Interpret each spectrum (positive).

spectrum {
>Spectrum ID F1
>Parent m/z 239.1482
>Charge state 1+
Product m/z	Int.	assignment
133.0856	1000	C6H13O3+
151.0962	101	C6H15O4+ (C4H8O2 lost)
177.1118	139	C8H17O4+ (C2H6O2 lost)
195.1223	89	C8H19O5+ (C2H4O lost)
208.0605	20
221.0928	13
221.1664	12
222.1484	29
239.1492	350	C10H23O6+ (precursor)
}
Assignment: [M+H]+ of C10H22O6: pentaethylene glycol, OCCOCCOCCOCCOCCO, or an isomer much like it. Class: Organooxygen compounds. RT = 3.8 min.
Ranked candidates for C10H22O6 [M+H]+: pentaethylene glycol, OCCOCCOCCOCCOCCO (47%); other (53%)

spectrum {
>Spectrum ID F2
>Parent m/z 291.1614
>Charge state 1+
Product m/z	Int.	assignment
152.1434	18	C10H18N+
170.0963	65	C12H12N+
206.0730	176	C12H13ClN+ (C5H11N lost)
208.0885	348	C12H15ClN+ (C5H9N lost)
274.1357	161	C17H21ClN+ (NH3 lost)
274.2163	88
291.1624	1000	C17H24ClN2+ (precursor)
}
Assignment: The ion is C17H24ClN2+. RT = 9.6 min

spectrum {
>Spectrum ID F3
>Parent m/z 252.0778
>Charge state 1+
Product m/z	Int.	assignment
125.0150	315	C7H6Cl+
168.0386	264
169.0419	350	C9H10ClO+ (C4H5NO lost)
179.0619	327	C11H12Cl+ (C2H3NO2 lost)
206.0725	194	C12H13ClN+ (CH2O2 lost)
207.0567	1000	C12H12ClO+ (CH3NO lost)
209.0733	266	C12H14ClO+ (HNCO lost)
224.0832	201	C12H15ClNO+ (CO lost)
235.1686	268
252.0785	219	C13H15ClNO2+ (precursor)
}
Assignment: Ion C13H15ClNO2+, likely [M+H]+ of C13H14ClNO2; structure open. Class: Benzene and substituted derivatives. RT = 5.6 min.
Ranked candidates for C13H14ClNO2 [M+H]+: N-[(1S)-1-(2-chlorophenyl)-2-oxocyclohexyl]formamide, O=CNC1(c2ccccc2Cl)CCCCC1=O (in silico) (20%); other (80%)

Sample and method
Organism: Mus musculus
Acquired on: LTQ Orbitrap Velos
Sample metadata: method: LC-MS/MS lipidomics, positive mode, C18 150 mm; strain: C57BL/6J; material: brain cortex; treatment: mock (PBS); extract: MPLEx chloroform/methanol, lipid phase; time: 4 days
Data set: Mouse cortex lipidome response to West Nile Virus
